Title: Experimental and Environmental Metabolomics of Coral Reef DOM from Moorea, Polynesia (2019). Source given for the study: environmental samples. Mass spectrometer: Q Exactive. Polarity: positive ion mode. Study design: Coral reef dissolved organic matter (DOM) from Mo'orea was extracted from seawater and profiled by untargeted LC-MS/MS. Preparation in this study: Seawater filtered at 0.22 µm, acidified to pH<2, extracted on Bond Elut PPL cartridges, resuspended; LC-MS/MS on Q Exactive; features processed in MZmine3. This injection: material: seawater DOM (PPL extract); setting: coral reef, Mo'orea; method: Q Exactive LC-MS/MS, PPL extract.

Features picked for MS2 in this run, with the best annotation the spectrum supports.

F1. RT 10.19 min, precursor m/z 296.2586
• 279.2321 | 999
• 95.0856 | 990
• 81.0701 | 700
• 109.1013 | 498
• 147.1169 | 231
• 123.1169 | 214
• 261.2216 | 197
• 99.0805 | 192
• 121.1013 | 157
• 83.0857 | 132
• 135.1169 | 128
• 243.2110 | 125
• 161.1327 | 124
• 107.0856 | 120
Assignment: Ion formula C18H34NO2+; adduct and structure open.
Peaks:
  81.0701 = C6H9+
  83.0857 = C6H11+
  95.0856 = C7H11+
  99.0805 = C6H11O+ loss of C12H23NO
  107.0856 = C8H11+ loss of C10H23NO2
  109.1013 = C8H13+ loss of C10H21NO2
  121.1013 = C9H13+ loss of C9H21NO2
  123.1169 = C9H15+ loss of C9H19NO2
  135.1169 = C10H15+ loss of C8H19NO2
  147.1169 = C11H15+ loss of C7H19NO2
  161.1327 = C12H17+ loss of C6H17NO2
  243.2110 = C18H27+ loss of 2 H2O + NH3
  261.2216 = C18H29O+ loss of H2O + NH3
  279.2321 = C18H31O2+ loss of NH3

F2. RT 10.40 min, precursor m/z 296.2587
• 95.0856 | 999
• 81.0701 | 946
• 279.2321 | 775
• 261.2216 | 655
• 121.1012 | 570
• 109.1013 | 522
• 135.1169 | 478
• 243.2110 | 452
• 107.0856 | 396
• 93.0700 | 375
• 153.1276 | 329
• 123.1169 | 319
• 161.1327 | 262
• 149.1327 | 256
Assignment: Ion formula C18H34NO2+; adduct and structure open.
Peaks:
  81.0701 = C6H9+
  93.0700 = C7H9+
  95.0856 = C7H11+
  107.0856 = C8H11+ loss of C10H23NO2
  109.1013 = C8H13+ loss of C10H21NO2
  121.1012 = C9H13+ loss of C9H21NO2
  123.1169 = C9H15+ loss of C9H19NO2
  135.1169 = C10H15+ loss of C8H19NO2
  149.1327 = C11H17+ loss of C7H17NO2
  153.1276 = C10H17O+ loss of C8H17NO
  161.1327 = C12H17+ loss of C6H17NO2
  243.2110 = C18H27+ loss of 2 H2O + NH3
  261.2216 = C18H29O+ loss of H2O + NH3
  279.2321 = C18H31O2+ loss of NH3

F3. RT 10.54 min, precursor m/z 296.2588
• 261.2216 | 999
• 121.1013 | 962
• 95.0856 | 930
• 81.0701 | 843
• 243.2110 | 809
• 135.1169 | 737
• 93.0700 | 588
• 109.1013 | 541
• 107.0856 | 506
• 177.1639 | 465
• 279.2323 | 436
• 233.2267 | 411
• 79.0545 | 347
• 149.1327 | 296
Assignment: Ion formula C18H34NO2+; adduct and structure open.
Peaks:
  79.0545 = C6H7+
  81.0701 = C6H9+
  93.0700 = C7H9+
  95.0856 = C7H11+
  107.0856 = C8H11+ loss of C10H23NO2
  109.1013 = C8H13+ loss of C10H21NO2
  121.1013 = C9H13+ loss of C9H21NO2
  135.1169 = C10H15+ loss of C8H19NO2
  149.1327 = C11H17+ loss of C7H17NO2
  177.1639 = C13H21+ loss of C5H13NO2
  233.2267 = C17H29+ loss of CH5NO2
  243.2110 = C18H27+ loss of 2 H2O + NH3
  261.2216 = C18H29O+ loss of H2O + NH3
  279.2323 = C18H31O2+ loss of NH3

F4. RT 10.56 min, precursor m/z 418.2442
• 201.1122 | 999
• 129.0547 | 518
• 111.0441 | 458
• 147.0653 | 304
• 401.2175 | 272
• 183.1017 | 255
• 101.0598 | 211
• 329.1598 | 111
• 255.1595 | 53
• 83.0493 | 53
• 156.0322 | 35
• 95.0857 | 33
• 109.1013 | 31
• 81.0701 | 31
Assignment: Tentative: (AA-BD)2 cylic (C20H32O8, [M+NH4]+), O=C1CCCCC(=O)OCCCCOC(=O)CCCCC(=O)OCCCCO1, or a close isomer.
Peaks:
  83.0493 = C5H7O+
  101.0598 = C5H9O2+
  111.0441 = C6H7O2+
  129.0547 = C6H9O3+
  147.0653 = C6H11O4+
  183.1017 = C10H15O3+
  201.1122 = C10H17O4+
  255.1595 = C14H23O4+ loss of C6H13NO4
  401.2175 = C20H33O8+ loss of NH3

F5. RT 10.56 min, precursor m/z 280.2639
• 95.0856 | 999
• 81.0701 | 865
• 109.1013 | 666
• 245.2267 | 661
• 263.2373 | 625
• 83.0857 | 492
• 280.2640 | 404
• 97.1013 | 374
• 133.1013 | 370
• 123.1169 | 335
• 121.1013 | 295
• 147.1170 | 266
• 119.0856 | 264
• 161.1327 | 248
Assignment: Ion formula C18H34NO+; adduct and structure open.
Peaks:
  81.0701 = C6H9+ loss of C12H25NO
  83.0857 = C6H11+ loss of C12H23NO
  95.0856 = C7H11+ loss of C11H23NO
  97.1013 = C7H13+ loss of C11H21NO
  109.1013 = C8H13+ loss of C10H21NO
  119.0856 = C9H11+ loss of C9H23NO
  121.1013 = C9H13+ loss of C9H21NO
  123.1169 = C9H15+ loss of C9H19NO
  133.1013 = C10H13+ loss of C8H21NO
  147.1170 = C11H15+ loss of C7H19NO
  245.2267 = C18H29+ loss of H2O + NH3
  263.2373 = C18H31O+ loss of NH3
  280.2640 = C18H34NO+ precursor

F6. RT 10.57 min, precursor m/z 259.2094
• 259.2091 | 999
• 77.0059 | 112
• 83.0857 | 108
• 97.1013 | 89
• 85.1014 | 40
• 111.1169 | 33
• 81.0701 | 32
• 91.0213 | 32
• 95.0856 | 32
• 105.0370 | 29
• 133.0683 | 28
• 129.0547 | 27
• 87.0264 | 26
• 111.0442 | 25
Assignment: C15H31OS+; most likely C15H30OS as [M+H]+. No structure assigned.
Peaks:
  77.0059 = C2H5OS+ loss of C13H26
  81.0701 = C6H9+ loss of C9H22OS
  83.0857 = C6H11+ loss of C9H20OS
  85.1014 = C6H13+ loss of C9H18OS
  87.0264 = C4H7S+ loss of C11H24O
  91.0213 = C3H7OS+ loss of C12H24
  95.0856 = C7H11+ loss of C8H20OS
  97.1013 = C7H13+ loss of C8H18OS
  105.0370 = C4H9OS+ loss of C11H22
  111.1169 = C8H15+ loss of C7H16OS
  133.0683 = C6H13OS+ loss of C9H18
  259.2091 = C15H31OS+ precursor

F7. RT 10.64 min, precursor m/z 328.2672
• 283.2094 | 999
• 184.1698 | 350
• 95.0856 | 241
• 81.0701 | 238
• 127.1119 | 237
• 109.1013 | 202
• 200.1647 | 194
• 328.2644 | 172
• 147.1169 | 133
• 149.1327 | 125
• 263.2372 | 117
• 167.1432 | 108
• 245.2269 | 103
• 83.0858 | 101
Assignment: Formula only (level 4): C19H37NOS, [M+H]+.
Peaks:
  81.0701 = C6H9+
  83.0858 = C6H11+
  95.0856 = C7H11+
  109.1013 = C8H13+
  127.1119 = C8H15O+
  147.1169 = C11H15+ loss of C8H23NOS
  149.1327 = C11H17+ loss of C8H21NOS
  167.1432 = C11H19O+ loss of C8H19NS
  184.1698 = C11H22NO+ loss of C8H16S
  245.2269 = C18H29+ loss of CH9NOS
  263.2372 = C18H31O+ loss of CH7NS
  283.2094 = C17H31OS+ loss of C2H7N
  328.2644 = C19H38NOS+ precursor

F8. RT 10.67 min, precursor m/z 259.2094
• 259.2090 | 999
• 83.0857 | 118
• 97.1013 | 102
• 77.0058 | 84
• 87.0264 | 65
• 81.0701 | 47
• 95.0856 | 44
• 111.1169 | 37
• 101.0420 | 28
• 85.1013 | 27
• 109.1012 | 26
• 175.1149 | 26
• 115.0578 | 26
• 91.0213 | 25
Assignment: C15H31OS+; most likely C15H30OS as [M+H]+. No structure assigned.
Peaks:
  77.0058 = C2H5OS+ loss of C13H26
  81.0701 = C6H9+ loss of C9H22OS
  83.0857 = C6H11+ loss of C9H20OS
  85.1013 = C6H13+ loss of C9H18OS
  87.0264 = C4H7S+ loss of C11H24O
  91.0213 = C3H7OS+ loss of C12H24
  95.0856 = C7H11+ loss of C8H20OS
  97.1013 = C7H13+ loss of C8H18OS
  101.0420 = C5H9S+ loss of C10H22O
  109.1012 = C8H13+ loss of C7H18OS
  111.1169 = C8H15+ loss of C7H16OS
  115.0578 = C6H11S+ loss of C9H20O
  175.1149 = C9H19OS+ loss of C6H12
  259.2090 = C15H31OS+ precursor

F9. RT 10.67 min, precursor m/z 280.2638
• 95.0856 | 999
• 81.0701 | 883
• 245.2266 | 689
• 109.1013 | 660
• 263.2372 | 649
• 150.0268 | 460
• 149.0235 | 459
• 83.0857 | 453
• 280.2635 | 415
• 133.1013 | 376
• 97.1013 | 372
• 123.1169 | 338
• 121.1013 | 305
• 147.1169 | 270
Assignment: Ion formula C18H34NO+; adduct and structure open.
Peaks:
  81.0701 = C6H9+ loss of C12H25NO
  83.0857 = C6H11+ loss of C12H23NO
  95.0856 = C7H11+ loss of C11H23NO
  97.1013 = C7H13+ loss of C11H21NO
  109.1013 = C8H13+ loss of C10H21NO
  121.1013 = C9H13+ loss of C9H21NO
  123.1169 = C9H15+ loss of C9H19NO
  133.1013 = C10H13+ loss of C8H21NO
  147.1169 = C11H15+ loss of C7H19NO
  245.2266 = C18H29+ loss of H2O + NH3
  263.2372 = C18H31O+ loss of NH3
  280.2635 = C18H34NO+ precursor

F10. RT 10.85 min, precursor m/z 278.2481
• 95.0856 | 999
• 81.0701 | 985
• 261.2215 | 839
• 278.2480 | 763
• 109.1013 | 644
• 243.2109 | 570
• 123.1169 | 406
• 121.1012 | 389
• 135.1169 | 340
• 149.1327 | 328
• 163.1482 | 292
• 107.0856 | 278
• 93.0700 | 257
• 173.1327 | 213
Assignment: Ion formula C18H32NO+; adduct and structure open.
Peaks:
  81.0701 = C6H9+ loss of C12H23NO
  93.0700 = C7H9+ loss of C11H23NO
  95.0856 = C7H11+ loss of C11H21NO
  107.0856 = C8H11+ loss of C10H21NO
  109.1013 = C8H13+ loss of C10H19NO
  121.1012 = C9H13+ loss of C9H19NO
  123.1169 = C9H15+ loss of C9H17NO
  135.1169 = C10H15+ loss of C8H17NO
  149.1327 = C11H17+ loss of C7H15NO
  163.1482 = C12H19+ loss of C6H13NO
  243.2109 = C18H27+ loss of H2O + NH3
  261.2215 = C18H29O+ loss of NH3
  278.2480 = C18H32NO+ precursor

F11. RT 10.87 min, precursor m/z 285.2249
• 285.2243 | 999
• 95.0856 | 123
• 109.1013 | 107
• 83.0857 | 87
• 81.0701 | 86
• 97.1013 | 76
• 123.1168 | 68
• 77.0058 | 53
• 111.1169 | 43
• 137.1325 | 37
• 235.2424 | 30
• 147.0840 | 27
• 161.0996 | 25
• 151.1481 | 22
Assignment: C17H33OS+; most likely C17H32OS as [M+H]+. No structure assigned.
Peaks:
  77.0058 = C2H5OS+
  81.0701 = C6H9+
  83.0857 = C6H11+
  95.0856 = C7H11+ loss of C10H22OS
  97.1013 = C7H13+ loss of C10H20OS
  109.1013 = C8H13+ loss of C9H20OS
  111.1169 = C8H15+ loss of C9H18OS
  123.1168 = C9H15+ loss of C8H18OS
  137.1325 = C10H17+ loss of C7H16OS
  147.0840 = C7H15OS+ loss of C10H18
  151.1481 = C11H19+ loss of C6H14OS
  161.0996 = C8H17OS+ loss of C9H16
  235.2424 = C17H31+ loss of H2OS
  285.2243 = C17H33OS+ precursor

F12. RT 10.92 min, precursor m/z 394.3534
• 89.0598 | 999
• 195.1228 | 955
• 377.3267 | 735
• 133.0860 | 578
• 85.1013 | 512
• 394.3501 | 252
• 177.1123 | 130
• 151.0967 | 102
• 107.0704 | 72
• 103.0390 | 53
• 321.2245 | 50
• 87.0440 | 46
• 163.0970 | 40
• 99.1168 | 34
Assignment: C21H48NO5+; most likely C21H44O5 as [M+NH4]+. No structure assigned. Class: Organooxygen compounds.
Peaks:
  85.1013 = C6H13+
  87.0440 = C4H7O2+
  103.0390 = C4H7O3+
  107.0704 = C4H11O3+
  151.0967 = C6H15O4+
  195.1228 = C8H19O5+ loss of C13H29N
  377.3267 = C21H45O5+ loss of NH3
  394.3501 = C21H48NO5+ precursor
Candidates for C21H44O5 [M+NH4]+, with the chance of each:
  0.39 2-[2-[2-(2-tridecoxyethoxy)ethoxy]ethoxy]ethanol, CCCCCCCCCCCCCOCCOCCOCCOCCO
  0.11 2-[2-[2-[2-(11-methyldodecoxy)ethoxy]ethoxy]ethoxy]ethanol, CC(C)CCCCCCCCCCOCCOCCOCCOCCO
  0.03 CCCCCCCCCC(C)CCOCCOCCOCCOCCO (in silico)
  0.47 other

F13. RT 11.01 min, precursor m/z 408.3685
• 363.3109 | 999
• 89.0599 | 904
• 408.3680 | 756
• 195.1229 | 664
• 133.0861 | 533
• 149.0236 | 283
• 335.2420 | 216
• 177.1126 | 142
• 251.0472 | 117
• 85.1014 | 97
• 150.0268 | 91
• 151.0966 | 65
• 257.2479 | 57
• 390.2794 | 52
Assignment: C22H50NO5+; most likely C22H46O5 as [M+NH4]+. No structure assigned.
Peaks:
  85.1014 = C6H13+
  151.0966 = C6H15O4+
  195.1229 = C8H19O5+
  363.3109 = C20H43O5+ loss of C2H7N
  408.3680 = C22H50NO5+ precursor
Candidates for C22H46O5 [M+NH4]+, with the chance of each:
  0.23 2-[2-[2-(2-tetradecoxyethoxy)ethoxy]ethoxy]ethanol, CCCCCCCCCCCCCCOCCOCCOCCOCCO
  0.77 other

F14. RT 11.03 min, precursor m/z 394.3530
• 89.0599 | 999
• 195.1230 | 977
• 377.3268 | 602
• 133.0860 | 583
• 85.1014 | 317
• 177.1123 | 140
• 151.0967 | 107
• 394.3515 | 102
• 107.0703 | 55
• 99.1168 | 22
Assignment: C21H48NO5+; most likely C21H44O5 as [M+NH4]+. No structure assigned.
Peaks:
  85.1014 = C6H13+
  107.0703 = C4H11O3+
  151.0967 = C6H15O4+
  195.1230 = C8H19O5+ loss of C13H29N
  377.3268 = C21H45O5+ loss of NH3
  394.3515 = C21H48NO5+ precursor
Candidates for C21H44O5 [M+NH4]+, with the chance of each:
  0.13 2-[2-[2-(2-tridecoxyethoxy)ethoxy]ethoxy]ethanol, CCCCCCCCCCCCCOCCOCCOCCOCCO
  0.06 2-[2-[2-(2-tridecan-7-yloxyethoxy)ethoxy]ethoxy]ethanol, CCCCCCC(CCCCCC)OCCOCCOCCOCCO
  0.04 CCCCCCCCCCCC(C)OCCOCCOCCOCCO (in silico)
  0.77 other

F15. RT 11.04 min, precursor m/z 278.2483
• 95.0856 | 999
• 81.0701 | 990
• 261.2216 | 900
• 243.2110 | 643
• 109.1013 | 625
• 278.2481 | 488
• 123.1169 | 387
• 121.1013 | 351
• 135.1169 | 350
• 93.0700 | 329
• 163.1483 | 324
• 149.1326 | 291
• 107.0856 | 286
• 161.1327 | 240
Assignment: Ion formula C18H32NO+; adduct and structure open.
Peaks:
  81.0701 = C6H9+ loss of C12H23NO
  93.0700 = C7H9+ loss of C11H23NO
  95.0856 = C7H11+ loss of C11H21NO
  107.0856 = C8H11+ loss of C10H21NO
  109.1013 = C8H13+ loss of C10H19NO
  121.1013 = C9H13+ loss of C9H19NO
  123.1169 = C9H15+ loss of C9H17NO
  135.1169 = C10H15+ loss of C8H17NO
  149.1326 = C11H17+ loss of C7H15NO
  161.1327 = C12H17+ loss of C6H15NO
  163.1483 = C12H19+ loss of C6H13NO
  243.2110 = C18H27+ loss of H2O + NH3
  261.2216 = C18H29O+ loss of NH3
  278.2481 = C18H32NO+ precursor

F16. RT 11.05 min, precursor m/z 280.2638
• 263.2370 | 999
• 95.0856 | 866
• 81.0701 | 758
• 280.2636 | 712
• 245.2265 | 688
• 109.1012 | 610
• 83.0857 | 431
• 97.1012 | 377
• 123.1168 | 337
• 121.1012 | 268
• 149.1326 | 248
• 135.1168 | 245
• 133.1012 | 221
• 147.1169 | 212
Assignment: Ion formula C18H34NO+; adduct and structure open.
Peaks:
  81.0701 = C6H9+ loss of C12H25NO
  83.0857 = C6H11+ loss of C12H23NO
  95.0856 = C7H11+ loss of C11H23NO
  97.1012 = C7H13+ loss of C11H21NO
  109.1012 = C8H13+ loss of C10H21NO
  121.1012 = C9H13+ loss of C9H21NO
  123.1168 = C9H15+ loss of C9H19NO
  133.1012 = C10H13+ loss of C8H21NO
  135.1168 = C10H15+ loss of C8H19NO
  147.1169 = C11H15+ loss of C7H19NO
  149.1326 = C11H17+ loss of C7H17NO
  245.2265 = C18H29+ loss of H2O + NH3
  263.2370 = C18H31O+ loss of NH3
  280.2636 = C18H34NO+ precursor

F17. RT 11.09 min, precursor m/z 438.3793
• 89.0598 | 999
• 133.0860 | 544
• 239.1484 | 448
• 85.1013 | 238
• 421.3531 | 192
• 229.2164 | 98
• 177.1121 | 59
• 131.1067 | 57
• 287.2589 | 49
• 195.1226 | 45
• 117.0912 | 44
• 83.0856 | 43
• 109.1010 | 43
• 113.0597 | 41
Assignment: C23H52NO6+; most likely C23H48O6 as [M+NH4]+. No structure assigned.
Peaks:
  83.0856 = C6H11+
  85.1013 = C6H13+
  109.1010 = C8H13+
  113.0597 = C6H9O2+
  117.0912 = C6H13O2+
  131.1067 = C7H15O2+
  195.1226 = C8H19O5+
  229.2164 = C14H29O2+
  239.1484 = C10H23O6+ loss of C13H29N
  421.3531 = C23H49O6+ loss of NH3
Candidates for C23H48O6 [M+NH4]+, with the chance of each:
  0.30 2-[2-[2-[2-(2-tridecoxyethoxy)ethoxy]ethoxy]ethoxy]ethanol, CCCCCCCCCCCCCOCCOCCOCCOCCOCCO
  0.70 other

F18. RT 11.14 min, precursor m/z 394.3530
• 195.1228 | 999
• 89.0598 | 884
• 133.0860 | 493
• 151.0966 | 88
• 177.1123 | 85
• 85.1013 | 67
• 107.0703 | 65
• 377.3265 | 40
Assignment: C21H48NO5+; most likely C21H44O5 as [M+NH4]+. No structure assigned. Class: Organooxygen compounds.
Peaks:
  85.1013 = C6H13+
  107.0703 = C4H11O3+
  151.0966 = C6H15O4+
  195.1228 = C8H19O5+ loss of C13H29N
  377.3265 = C21H45O5+ loss of NH3
Candidates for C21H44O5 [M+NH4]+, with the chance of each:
  0.13 2-[2-[2-(2-tridecoxyethoxy)ethoxy]ethoxy]ethanol, CCCCCCCCCCCCCOCCOCCOCCOCCO
  0.06 2-[2-[2-(2-tridecan-7-yloxyethoxy)ethoxy]ethoxy]ethanol, CCCCCCC(CCCCCC)OCCOCCOCCOCCO
  0.04 CCCCCCCCCCCC(C)OCCOCCOCCOCCO (in silico)
  0.77 other

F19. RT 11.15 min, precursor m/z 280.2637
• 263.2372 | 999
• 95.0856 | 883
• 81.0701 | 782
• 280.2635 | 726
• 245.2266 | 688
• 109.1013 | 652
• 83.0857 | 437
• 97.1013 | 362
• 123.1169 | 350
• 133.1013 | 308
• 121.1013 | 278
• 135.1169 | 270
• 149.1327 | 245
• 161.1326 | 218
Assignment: Ion formula C18H34NO+; adduct and structure open.
Peaks:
  81.0701 = C6H9+ loss of C12H25NO
  83.0857 = C6H11+ loss of C12H23NO
  95.0856 = C7H11+ loss of C11H23NO
  97.1013 = C7H13+ loss of C11H21NO
  109.1013 = C8H13+ loss of C10H21NO
  121.1013 = C9H13+ loss of C9H21NO
  123.1169 = C9H15+ loss of C9H19NO
  133.1013 = C10H13+ loss of C8H21NO
  135.1169 = C10H15+ loss of C8H19NO
  149.1327 = C11H17+ loss of C7H17NO
  245.2266 = C18H29+ loss of H2O + NH3
  263.2372 = C18H31O+ loss of NH3
  280.2635 = C18H34NO+ precursor

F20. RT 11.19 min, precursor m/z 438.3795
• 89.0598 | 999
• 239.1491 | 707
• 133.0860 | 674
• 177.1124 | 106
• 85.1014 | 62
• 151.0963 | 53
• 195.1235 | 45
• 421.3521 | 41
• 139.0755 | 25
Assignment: C23H52NO6+; most likely C23H48O6 as [M+NH4]+. No structure assigned.
Peaks:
  85.1014 = C6H13+
  151.0963 = C6H15O4+
  195.1235 = C8H19O5+
  239.1491 = C10H23O6+ loss of C13H29N
  421.3521 = C23H49O6+ loss of NH3
Candidates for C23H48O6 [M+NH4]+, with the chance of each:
  0.22 2-[2-[2-[2-(2-tridecoxyethoxy)ethoxy]ethoxy]ethoxy]ethanol, CCCCCCCCCCCCCOCCOCCOCCOCCOCCO
  0.05 CCCCCCCCCCCC(C)OCCOCCOCCOCCOCCO (in silico)
  0.73 other

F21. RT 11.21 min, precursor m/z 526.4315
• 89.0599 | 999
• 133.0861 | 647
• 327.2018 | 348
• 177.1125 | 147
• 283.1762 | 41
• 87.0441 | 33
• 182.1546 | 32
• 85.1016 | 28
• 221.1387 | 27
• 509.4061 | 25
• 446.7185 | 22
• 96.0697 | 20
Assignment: C27H60NO8+; most likely C27H56O8 as [M+NH4]+. No structure assigned.
Peaks:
  283.1762 = C12H27O7+
  327.2018 = C14H31O8+ loss of C13H29N
Candidates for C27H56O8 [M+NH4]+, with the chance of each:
  0.19 CCCCCCCCCCCCCOCCOCCOCCOCCOCCOCCOCCO
  0.10 CCCCCCCCCCCC(C)OCCOCCOCCOCCOCCOCCOCCO (in silico)
  0.71 other

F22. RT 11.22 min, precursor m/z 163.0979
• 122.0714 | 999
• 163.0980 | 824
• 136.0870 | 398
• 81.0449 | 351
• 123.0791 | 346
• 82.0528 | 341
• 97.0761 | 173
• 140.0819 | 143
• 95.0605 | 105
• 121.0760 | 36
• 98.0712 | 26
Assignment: Ion formula C8H11N4+; adduct and structure open.
Peaks:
  81.0449 = C4H5N2+ loss of C4H6N2
  95.0605 = C5H7N2+ loss of C3H4N2
  97.0761 = C5H9N2+ loss of C3H2N2
  122.0714 = C6H8N3+ loss of C2H3N
  123.0791 = C6H9N3+•
  136.0870 = C7H10N3+ loss of HCN
  163.0980 = C8H11N4+ precursor

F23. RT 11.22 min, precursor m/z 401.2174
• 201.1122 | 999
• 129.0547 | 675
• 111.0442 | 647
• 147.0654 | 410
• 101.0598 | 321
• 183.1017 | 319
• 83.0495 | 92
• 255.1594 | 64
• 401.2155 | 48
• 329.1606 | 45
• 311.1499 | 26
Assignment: Ion formula C20H33O8+; adduct and structure open.
Peaks:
  83.0495 = C5H7O+
  101.0598 = C5H9O2+
  111.0442 = C6H7O2+
  129.0547 = C6H9O3+
  147.0654 = C6H11O4+
  183.1017 = C10H15O3+
  201.1122 = C10H17O4+
  255.1594 = C14H23O4+ loss of C6H10O4
  329.1606 = C16H25O7+ loss of C4H8O
  401.2155 = C20H33O8+ precursor

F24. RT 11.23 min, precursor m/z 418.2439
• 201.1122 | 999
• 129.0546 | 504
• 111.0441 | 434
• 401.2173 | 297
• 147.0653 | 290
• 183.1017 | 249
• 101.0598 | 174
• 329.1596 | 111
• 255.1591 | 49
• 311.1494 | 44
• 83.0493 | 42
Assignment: [M+NH4]+ of C20H32O8. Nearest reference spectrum (AA-BD)2 cylic, C1CCC(=O)OCCCCOC(=O)CCCCC(=O)OCCCCOC(=O)C1; the fit is partial, so an isomer is as likely.
Peaks:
  83.0493 = C5H7O+
  101.0598 = C5H9O2+
  111.0441 = C6H7O2+
  129.0546 = C6H9O3+
  147.0653 = C6H11O4+
  183.1017 = C10H15O3+
  201.1122 = C10H17O4+
  255.1591 = C14H23O4+ loss of C6H13NO4
  401.2173 = C20H33O8+ loss of NH3

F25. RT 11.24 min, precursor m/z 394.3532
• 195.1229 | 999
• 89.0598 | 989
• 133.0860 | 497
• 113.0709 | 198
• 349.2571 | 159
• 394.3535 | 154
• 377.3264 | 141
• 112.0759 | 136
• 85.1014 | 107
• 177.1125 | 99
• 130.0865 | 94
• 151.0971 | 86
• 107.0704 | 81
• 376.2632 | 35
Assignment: C21H48NO5+; most likely C21H44O5 as [M+NH4]+. No structure assigned. Class: Organooxygen compounds.
Peaks:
  85.1014 = C6H13+
  107.0704 = C4H11O3+
  151.0971 = C6H15O4+
  195.1229 = C8H19O5+ loss of C13H29N
  377.3264 = C21H45O5+ loss of NH3
  394.3535 = C21H48NO5+ precursor
Candidates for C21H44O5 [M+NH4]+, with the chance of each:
  0.13 2-[2-[2-(2-tridecoxyethoxy)ethoxy]ethoxy]ethanol, CCCCCCCCCCCCCOCCOCCOCCOCCO
  0.06 2-[2-[2-(2-tridecan-7-yloxyethoxy)ethoxy]ethoxy]ethanol, CCCCCCC(CCCCCC)OCCOCCOCCOCCO
  0.04 CCCCCCCCCCCC(C)OCCOCCOCCOCCO (in silico)
  0.77 other

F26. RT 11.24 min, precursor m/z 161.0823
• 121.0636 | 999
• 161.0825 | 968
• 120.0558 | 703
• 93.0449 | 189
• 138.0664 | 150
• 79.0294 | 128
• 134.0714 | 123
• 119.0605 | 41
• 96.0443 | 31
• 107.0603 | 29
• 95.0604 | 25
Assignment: Ion formula C8H9N4+; adduct and structure open.
Peaks:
  79.0294 = C4H3N2+ loss of C4H6N2
  93.0449 = C5H5N2+ loss of C3H4N2
  119.0605 = C7H7N2+ loss of CH2N2
  120.0558 = C6H6N3+ loss of C2H3N
  121.0636 = C6H7N3+•
  134.0714 = C7H8N3+ loss of HCN
  161.0825 = C8H9N4+ precursor

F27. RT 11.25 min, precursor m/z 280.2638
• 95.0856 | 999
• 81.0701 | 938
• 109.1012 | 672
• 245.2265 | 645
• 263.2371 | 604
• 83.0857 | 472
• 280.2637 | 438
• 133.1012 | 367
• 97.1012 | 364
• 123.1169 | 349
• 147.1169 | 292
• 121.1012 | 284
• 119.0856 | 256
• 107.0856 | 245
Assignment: Ion formula C18H34NO+; adduct and structure open.
Peaks:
  81.0701 = C6H9+ loss of C12H25NO
  83.0857 = C6H11+ loss of C12H23NO
  95.0856 = C7H11+ loss of C11H23NO
  97.1012 = C7H13+ loss of C11H21NO
  107.0856 = C8H11+ loss of C10H23NO
  109.1012 = C8H13+ loss of C10H21NO
  119.0856 = C9H11+ loss of C9H23NO
  121.1012 = C9H13+ loss of C9H21NO
  123.1169 = C9H15+ loss of C9H19NO
  133.1012 = C10H13+ loss of C8H21NO
  147.1169 = C11H15+ loss of C7H19NO
  245.2265 = C18H29+ loss of H2O + NH3
  263.2371 = C18H31O+ loss of NH3
  280.2637 = C18H34NO+ precursor

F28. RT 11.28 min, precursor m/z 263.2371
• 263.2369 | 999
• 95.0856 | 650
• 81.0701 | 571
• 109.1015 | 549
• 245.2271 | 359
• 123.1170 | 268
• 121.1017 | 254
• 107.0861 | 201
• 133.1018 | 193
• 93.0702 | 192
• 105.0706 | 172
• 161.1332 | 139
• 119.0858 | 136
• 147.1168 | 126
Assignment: Ion formula C18H31O+; adduct and structure open.
Peaks:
  81.0701 = C6H9+ loss of C12H22O
  93.0702 = C7H9+ loss of C11H22O
  95.0856 = C7H11+ loss of C11H20O
  105.0706 = C8H9+ loss of C10H22O
  107.0861 = C8H11+ loss of C10H20O
  109.1015 = C8H13+ loss of C10H18O
  119.0858 = C9H11+ loss of C9H20O
  121.1017 = C9H13+ loss of C9H18O
  123.1170 = C9H15+ loss of C9H16O
  133.1018 = C10H13+ loss of C8H18O
  147.1168 = C11H15+ loss of C7H16O
  161.1332 = C12H17+ loss of C6H14O
  245.2271 = C18H29+ loss of H2O
  263.2369 = C18H31O+ precursor

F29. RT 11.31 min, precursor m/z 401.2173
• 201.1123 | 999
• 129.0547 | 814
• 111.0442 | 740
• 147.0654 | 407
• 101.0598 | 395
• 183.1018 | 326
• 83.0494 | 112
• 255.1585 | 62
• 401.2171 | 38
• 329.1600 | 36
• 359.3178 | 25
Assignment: Ion formula C20H33O8+; adduct and structure open. Class: Carboxylic acids and derivatives.
Peaks:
  83.0494 = C5H7O+
  101.0598 = C5H9O2+
  111.0442 = C6H7O2+
  129.0547 = C6H9O3+
  147.0654 = C6H11O4+
  183.1018 = C10H15O3+
  201.1123 = C10H17O4+
  255.1585 = C14H23O4+ loss of C6H10O4
  401.2171 = C20H33O8+ precursor

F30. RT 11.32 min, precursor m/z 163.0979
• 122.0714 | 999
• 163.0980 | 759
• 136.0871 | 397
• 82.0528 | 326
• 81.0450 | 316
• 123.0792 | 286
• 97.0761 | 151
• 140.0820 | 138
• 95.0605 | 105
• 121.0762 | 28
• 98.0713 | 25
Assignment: Ion formula C8H11N4+; adduct and structure open.
Peaks:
  81.0450 = C4H5N2+ loss of C4H6N2
  95.0605 = C5H7N2+ loss of C3H4N2
  97.0761 = C5H9N2+ loss of C3H2N2
  122.0714 = C6H8N3+ loss of C2H3N
  123.0792 = C6H9N3+•
  136.0871 = C7H10N3+ loss of HCN
  163.0980 = C8H11N4+ precursor

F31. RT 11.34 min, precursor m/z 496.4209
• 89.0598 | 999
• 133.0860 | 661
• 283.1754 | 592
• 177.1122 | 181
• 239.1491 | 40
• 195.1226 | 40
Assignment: C26H58NO7+; most likely C26H54O7 as [M+NH4]+. No structure assigned.
Peaks:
  195.1226 = C8H19O5+
  239.1491 = C10H23O6+
  283.1754 = C12H27O7+
Candidates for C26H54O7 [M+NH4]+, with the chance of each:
  0.30 3,6,9,12,15,18-Hexaoxadotriacontan-1-ol, CCCCCCCCCCCCCCOCCOCCOCCOCCOCCOCCO
  0.07 CCCCCCCCCCCCC(C)OCCOCCOCCOCCOCCOCCO (in silico)
  0.63 other

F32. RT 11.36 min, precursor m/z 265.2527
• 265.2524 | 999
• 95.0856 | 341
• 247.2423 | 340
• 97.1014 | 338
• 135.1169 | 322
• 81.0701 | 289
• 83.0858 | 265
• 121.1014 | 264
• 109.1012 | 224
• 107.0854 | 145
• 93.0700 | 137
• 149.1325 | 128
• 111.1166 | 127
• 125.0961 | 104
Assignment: Ion formula C18H33O+; adduct and structure open. Class: Fatty Acyls.
Peaks:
  81.0701 = C6H9+ loss of C12H24O
  83.0858 = C6H11+ loss of C12H22O
  93.0700 = C7H9+ loss of C11H24O
  95.0856 = C7H11+ loss of C11H22O
  97.1014 = C7H13+ loss of C11H20O
  107.0854 = C8H11+ loss of C10H22O
  109.1012 = C8H13+ loss of C10H20O
  111.1166 = C8H15+ loss of C10H18O
  121.1014 = C9H13+ loss of C9H20O
  125.0961 = C8H13O+ loss of C10H20
  135.1169 = C10H15+ loss of C8H18O
  149.1325 = C11H17+ loss of C7H16O
  247.2423 = C18H31+ loss of H2O
  265.2524 = C18H33O+ precursor

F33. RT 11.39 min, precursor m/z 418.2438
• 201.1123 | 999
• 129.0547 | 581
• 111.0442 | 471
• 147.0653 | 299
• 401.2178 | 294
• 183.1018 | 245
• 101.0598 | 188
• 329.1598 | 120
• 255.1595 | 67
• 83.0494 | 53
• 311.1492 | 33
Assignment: Tentative: (AA-BD)2 cylic (C20H32O8, [M+NH4]+), C1(=O)CCCCC(=O)OCCCCOC(=O)CCCCC(=O)OCCCCO1, or a close isomer.
Peaks:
  83.0494 = C5H7O+
  101.0598 = C5H9O2+
  111.0442 = C6H7O2+
  129.0547 = C6H9O3+
  147.0653 = C6H11O4+
  183.1018 = C10H15O3+
  201.1123 = C10H17O4+
  255.1595 = C14H23O4+ loss of C6H13NO4
  401.2178 = C20H33O8+ loss of NH3
